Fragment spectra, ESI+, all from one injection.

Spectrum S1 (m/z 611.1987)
303.087 100 C16H15O6+
465.142 21 C22H25O11+
304.090 13
449.146 13
153.017 11 C7H5O4+
147.064 10 C6H11O4+
177.054 9 C10H9O3+
129.052 9
85.024 9
431.133 7 C22H23O9+
345.099 6 C11H21O12+
301.072 6
413.125 4
Result: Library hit: Hesperidin; C28H34O15; [M+H]+; COc1ccc(C2CC(=O)c3c(O)cc(OC4OC(COC5OC(C)C(O)C(O)C5O)C(O)C(O)C4O)cc3O2)cc1O. The isomer Neohesperidin (COc1ccc(C2CC(=O)c3c(O)cc(OC4OC(CO)C(O)C(O)C4OC4OC(C)C(O)C(O)C4O)cc3O2)cc1O) fits about as well. Retention 167 s.

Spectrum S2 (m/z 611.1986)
303.087 100 C16H15O6+
465.141 18 C22H25O11+
304.090 18
153.016 13
147.063 12 C6H11O4+
449.145 11 C22H25O10+
129.051 11
85.024 10
177.053 10 C10H9O3+
431.135 9
345.098 6 C18H17O7+
413.124 5
466.146 5
301.069 4
Result: Neutral formula C28H34O15 ([M+H]+); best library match Hesperidin, SMILES COc1ccc(C2CC(=O)c3c(O)cc(OC4OC(COC5OC(C)C(O)C(O)C5O)C(O)C(O)C4O)cc3O2)cc1O. Could also be 7-[(2-O-alpha-L-Rhamnopyranosyl-beta-D-glucopyranosyl)oxy]-4',5-dihydroxy-3'-methoxyflavanone (COc1cc(C2CC(=O)c3c(O)cc(OC4OC(CO)C(O)C(O)C4OC4OC(C)C(O)C(O)C4O)cc3O2)ccc1O). Retention 168 s.

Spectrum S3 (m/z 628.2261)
303.089 100 C9H19O11+
177.055 16 C10H9O3+
465.138 14 C22H25O11+
304.090 12
449.143 12 C22H25O10+
153.016 11
431.134 10 C22H23O9+
611.205 10
147.065 8 C6H11O4+
552.177 8
263.052 7 C13H11O6+
185.012 7
395.058 6 C17H15O11+
612.214 6
Result: [M+NH4]+ of C28H34O15: Hesperidin, COc1ccc(C2CC(=O)c3c(O)cc(OC4OC(COC5OC(C)C(O)C(O)C5O)C(O)C(O)C4O)cc3O2)cc1O, or an isomer much like it. Retention 168 s.
Candidates for C28H34O15 [M+NH4]+, with the chance of each: Hesperidin, COc1ccc(C2CC(=O)c3c(O)cc(OC4OC(COC5OC(C)C(O)C(O)C5O)C(O)C(O)C4O)cc3O2)cc1O: 46%; Neohesperidin, COc1ccc(C2CC(=O)c3c(O)cc(OC4OC(CO)C(O)C(O)C4OC4OC(C)C(O)C(O)C4O)cc3O2)cc1O: 13%; COc1cc(O)cc(C2CC(=O)c3c(O)cc(OC4OC(CO)C(O)C(O)C4OC4OC(C)C(O)C(O)C4O)cc3O2)c1: 3%; other: 38%

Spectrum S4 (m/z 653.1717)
347.077 100 C17H15O8+
332.048 18
348.081 17
127.035 9
85.025 6
301.041 6 C8H13O12+
109.025 5
223.131 5 C13H19O3+
331.042 4 C16H11O8+
215.031 4
Result: Composition C29H33O17+; not identified further. Retention 178 s.

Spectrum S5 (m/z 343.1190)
343.119 100 C19H19O6+ precursor
313.072 13 C17H13O6+ loss of C2H6
285.076 4 C16H13O5+ loss of C3H6O
327.087 4 C18H15O6+ loss of CH4
328.094 4
282.090 4
299.091 4 C17H15O5+ loss of C2H4O
297.076 3 C17H13O5+ loss of C2H6O
281.080 3 C17H13O4+ loss of C2H6O2
314.074 3
309.077 2 C18H13O5+ loss of CH6O
310.082 2
311.092 2 C18H15O5+ loss of CH4O
284.067 2
Result: C19H18O6, seen as [M+H]+. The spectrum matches Scutellarein tetramethyl ether, COc1ccc(-c2cc(=O)c3c(OC)c(OC)c(OC)cc3o2)cc1 (MSI level 2). Retention 318 s.

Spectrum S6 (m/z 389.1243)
389.123 100 C20H21O8+ precursor
359.075 19 C18H15O8+ loss of C2H6
341.064 7 C18H13O7+ loss of C2H8O
343.043 6
374.099 4
360.077 4
197.008 4 C8H5O6+
373.088 2 C19H17O8+ loss of CH4
215.018 2 C8H7O7+
169.016 2
356.087 2
285.077 2 C16H13O5+
358.071 2
243.163 2
Result: [M+H]+ of C20H20O8: 5-Demethylnobiletin, COc1ccc(-c2cc(=O)c3c(O)c(OC)c(OC)c(OC)c3o2)cc1OC, or an isomer much like it. Retention 362 s.
Candidates for C20H20O8 [M+H]+, with the chance of each: 5-Demethylnobiletin, COc1ccc(-c2cc(=O)c3c(O)c(OC)c(OC)c(OC)c3o2)cc1OC: 39%; UNII-8YB4C23QVN, COc1ccc(-c2cc(=O)c3c(OC)c(OC)c(O)c(OC)c3o2)cc1OC: 7%; other: 54%

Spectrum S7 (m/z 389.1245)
389.123 100 C20H21O8+ precursor
359.076 21 C18H15O8+ loss of C2H6
341.070 8
374.100 5
197.007 5 C8H5O6+
163.075 3 C10H11O2+
373.085 2
316.059 2
360.085 2
356.085 2
357.092 2
342.068 1
260.068 1
359.018 1
Result: [M+H]+ of C20H20O8: 5-Demethylnobiletin, COc1ccc(-c2cc(=O)c3c(O)c(OC)c(OC)c(OC)c3o2)cc1OC, or an isomer much like it. Class: Flavonoids. Retention 362 s.
Candidates for C20H20O8 [M+H]+, with the chance of each: 5-Demethylnobiletin, COc1ccc(-c2cc(=O)c3c(O)c(OC)c(OC)c(OC)c3o2)cc1OC: 41%; UNII-8YB4C23QVN, COc1ccc(-c2cc(=O)c3c(OC)c(OC)c(O)c(OC)c3o2)cc1OC: 7%; other: 52%

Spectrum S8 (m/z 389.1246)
389.124 100 C20H21O8+ precursor
359.076 14 C18H15O8+ loss of C2H6
341.070 4
374.098 3
360.086 2
344.055 2
197.008 1 C8H5O6+
169.012 1 C7H5O5+
373.083 1
343.043 1
342.070 1
375.099 1
356.088 1
332.101 1
Result: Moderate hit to 5-Demethylnobiletin, O=c1cc(-c2ccc(OC)c(OC)c2)oc2c(OC)c(OC)c(OC)c(O)c12; C20H20O8 as [M+H]+. The formula is firmer than the structure. The isomer 3'-Demethylnobiletin (COc1ccc(-c2cc(=O)c3c(OC)c(OC)c(OC)c(OC)c3o2)cc1O) fits about as well. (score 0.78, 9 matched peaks). Retention 363 s.

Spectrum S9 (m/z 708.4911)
708.490 100 C36H70NO12+ precursor
233.190 19
89.056 18
133.084 15
277.216 14 C18H29O2+
691.465 12 C36H67O12+ loss of NH3
177.114 7
87.040 4
147.077 3
692.475 3
121.060 3
234.196 3
221.141 2
149.093 2
Result: Composition C36H70NO12+; not identified further. Retention 456 s.

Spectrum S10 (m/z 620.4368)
620.437 100 C32H62NO10+ precursor
603.410 26 C32H59O10+ loss of NH3
233.189 25
89.056 24
277.217 22 C18H29O2+
133.085 20
121.062 10
604.413 7
165.091 7
177.115 7
234.193 6
147.080 5 C10H11O+
259.202 3
310.949 3
Result: Composition C32H62NO10+; not identified further. Retention 469 s.

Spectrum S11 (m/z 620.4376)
620.439 100 C32H62NO10+ precursor
603.410 15 C32H59O10+ loss of NH3
133.082 9
277.215 6 C18H29O2+
233.190 5
121.062 5
89.055 4
177.115 4
604.409 3 C31H58NO10+ loss of CH4
147.079 2 C10H11O+
278.217 2
491.293 2
131.069 2 C6H11O3+
159.017 1
Result: Composition C32H62NO10+; not identified further. Class: Benzene and substituted derivatives. Retention 482 s.

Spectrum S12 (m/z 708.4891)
708.486 100 C36H70NO12+ precursor
133.086 19
277.215 16 C18H29O2+
691.467 13 C36H67O12+ loss of NH3
233.188 12
177.108 9
89.056 8
259.207 4 C18H27O+
692.484 4
278.217 4
693.469 4
692.458 3 C35H66NO12+ loss of CH4
147.090 3
147.076 3
Result: C36H70NO12+; most likely C36H66O12 as [M+NH4]+. No structure assigned. Retention 485 s.
Candidates for C36H66O12 [M+NH4]+, with the chance of each: Octoxynol-11, CC(C)(C)CC(C)(C)c1ccc(OCCOCCOCCOCCOCCOCCOCCOCCOCCOCCOCCO)cc1: 51%; CCCCCCCCc1ccc(OCCOCCOCCOCCOCCOCCOCCOCCOCCOCCOCCO)cc1: 11%; other: 38%

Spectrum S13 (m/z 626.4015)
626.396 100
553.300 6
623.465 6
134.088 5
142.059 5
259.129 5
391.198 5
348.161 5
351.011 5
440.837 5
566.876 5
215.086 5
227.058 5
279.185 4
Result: No confident match or formula. Retention 494 s.

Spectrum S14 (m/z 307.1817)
307.181 100 C20H23N2O+ precursor
161.131 25 C12H17+
147.053 5
162.134 4
146.107 2
Result: Composition C20H23N2O+; not identified further. Retention 495 s.

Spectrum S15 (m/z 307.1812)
307.181 100 C20H23N2O+ precursor
161.131 35 C12H17+
147.054 5 C8H7N2O+
162.135 5
146.108 2
Result: Composition C20H23N2O+; not identified further. Class: Diazanaphthalenes. Retention 496 s.

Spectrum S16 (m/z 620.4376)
620.441 100 C32H62NO10+ precursor
603.414 22 C32H59O10+ loss of NH3
277.217 19 C18H29O2+
233.190 19
133.084 13
89.055 10
604.421 7
165.091 6
177.114 6
147.077 5
278.214 4
321.247 3
347.174 3
149.094 3 C10H13O+
Result: Composition C32H62NO10+; not identified further. Class: Benzene and substituted derivatives. Retention 511 s.

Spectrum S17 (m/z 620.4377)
620.437 100 C32H62NO10+ precursor
603.411 17 C32H59O10+ loss of NH3
277.216 17 C18H29O2+
133.084 16
233.191 14
89.056 9
604.412 7
177.114 6
165.090 5
121.064 5
278.220 5
491.299 3
279.230 3 C18H31O2+
221.123 3
Result: Composition C32H62NO10+; not identified further. Retention 535 s.

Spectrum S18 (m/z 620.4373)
620.441 100 C32H62NO10+ precursor
603.409 30 C32H59O10+ loss of NH3
121.063 13
233.196 11
165.092 11
277.216 10 C18H29O2+
133.084 9
278.222 8
89.054 8
177.111 7
604.410 7
147.081 6 C10H11O+
234.192 6
321.246 5
Result: Composition C32H62NO10+; not identified further. Class: Benzene and substituted derivatives. Retention 542 s.

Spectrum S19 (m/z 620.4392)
620.441 100 C32H62NO10+ precursor
603.410 22 C32H59O10+ loss of NH3
277.218 15 C18H29O2+
133.085 11
233.192 11
89.055 8
177.114 7
605.418 5
604.416 5
121.061 5
491.282 3 C24H43O10+
209.118 2 C12H17O3+
119.045 2
234.191 2
Result: Composition C32H62NO10+; not identified further. Retention 545 s.

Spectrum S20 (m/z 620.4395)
620.441 100 C32H62NO10+ precursor
603.413 24 C32H59O10+ loss of NH3
604.420 10
277.218 6
177.115 6
133.082 6
89.056 6
233.188 6
209.119 2
147.077 2
165.090 2
605.415 1
166.088 1
321.247 1
Result: Composition C32H62NO10+; not identified further. Class: Benzene and substituted derivatives. Retention 547 s.

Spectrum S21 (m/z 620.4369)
620.436 100 C32H62NO10+ precursor
603.411 20 C32H59O10+ loss of NH3
89.055 12
277.216 11 C18H29O2+
133.084 11
233.188 10
278.217 8
234.193 7
87.039 6
604.424 6
177.116 5
147.075 5
121.064 5
165.089 5
Result: Composition C32H62NO10+; not identified further. Retention 549 s.

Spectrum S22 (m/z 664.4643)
664.463 100 C34H66NO11+ precursor
233.189 20
647.441 19
277.217 19 C18H29O2+
133.085 14
89.055 9
321.243 6
121.063 6
87.042 4
177.111 4
278.222 4
259.204 4 C18H27O+
147.074 3
163.112 3 C11H15O+
Result: Composition C34H66NO11+; not identified further. Retention 552 s.

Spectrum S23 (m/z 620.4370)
620.437 100 C32H62NO10+ precursor
277.217 14 C18H29O2+
603.411 14 C32H59O10+ loss of NH3
89.056 11
233.190 11
165.089 5
604.411 4
121.062 4
147.078 4
605.411 3
133.082 2
491.284 2 C24H43O10+
177.112 2
234.188 2
Result: Composition C32H62NO10+; not identified further. Retention 562 s.

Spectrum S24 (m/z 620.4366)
620.438 100 C32H62NO10+ precursor
603.410 22 C32H59O10+ loss of NH3
604.411 11
233.189 8
277.218 8
133.084 6
89.056 5
177.114 4
147.078 3
165.087 3
221.136 2 C10H21O5+
121.062 2
87.039 2
234.194 1
Result: Composition C32H62NO10+; not identified further. Retention 563 s.

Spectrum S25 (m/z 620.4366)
620.439 100 C32H62NO10+ precursor
603.409 21 C32H59O10+ loss of NH3
133.083 15
277.217 15 C18H29O2+
233.190 13
89.058 9
121.062 6
604.412 5
221.141 4
278.216 4
147.078 3
175.106 3
165.089 3
271.156 3
Result: Composition C32H62NO10+; not identified further. Retention 565 s.

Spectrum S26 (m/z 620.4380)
620.440 100 C32H62NO10+ precursor
277.214 17 C18H29O2+
233.189 12
603.410 10 C32H59O10+ loss of NH3
604.419 6
177.112 5
121.061 4
89.056 4
133.085 4
491.274 3
134.086 3
278.223 3
165.087 3
234.192 3
Result: C32H62NO10+; most likely C32H58O10 as [M+NH4]+. No structure assigned. Retention 573 s.
Candidates for C32H58O10 [M+NH4]+, with the chance of each: Igepal CA, CC(C)(C)CC(C)(C)c1ccc(OCCOCCOCCOCCOCCOCCOCCOCCOCCO)cc1: 23%; CCCCCCCCc1ccc(OCCOCCOCCOCCOCCOCCOCCOCCOCCO)cc1: 14%; other: 63%

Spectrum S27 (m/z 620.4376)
620.440 100 C32H62NO10+ precursor
603.413 18 C32H59O10+ loss of NH3
233.191 17
133.084 12
89.057 9
277.216 8 C18H29O2+
177.115 8
234.192 5
121.059 4
147.077 3
604.413 3
131.071 2 C6H11O3+
165.092 2
278.221 2
Result: Composition C32H62NO10+; not identified further. Class: Benzene and substituted derivatives. Retention 579 s.

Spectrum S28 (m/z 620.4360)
620.439 100 C32H62NO10+ precursor
603.411 14 C32H59O10+ loss of NH3
133.082 14
89.055 12
233.190 11
277.216 8 C18H29O2+
604.421 6
209.120 5
491.286 4 C24H43O10+
121.060 4
87.038 3
165.092 3
163.110 3 C11H15O+
131.070 3 C6H11O3+
Result: Composition C32H62NO10+; not identified further. Retention 583 s.

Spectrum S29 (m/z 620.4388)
620.438 100 C32H62NO10+ precursor
603.412 14 C32H59O10+ loss of NH3
133.081 11
233.188 10
89.056 10
277.218 8 C18H29O2+
121.061 5
604.409 5 C31H58NO10+ loss of CH4
177.113 5
234.188 3
134.086 2
87.041 2
147.077 2
150.066 2
Result: Composition C32H62NO10+; not identified further. Retention 602 s.

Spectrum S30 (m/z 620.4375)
620.439 100 C32H62NO10+ precursor
603.411 13 C32H59O10+ loss of NH3
277.217 13 C18H29O2+
233.189 12
133.084 12
89.056 11
234.197 6
177.112 6
165.090 5
147.080 4 C10H11O+
321.246 3
121.061 3
278.219 3
209.119 2
Result: Composition C32H62NO10+; not identified further. Retention 604 s.

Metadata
Organism or sample type: Citrus sinensis
Acquired on: maXis 4G
Run details: material: leaf; extract: ethanol (100%)
Data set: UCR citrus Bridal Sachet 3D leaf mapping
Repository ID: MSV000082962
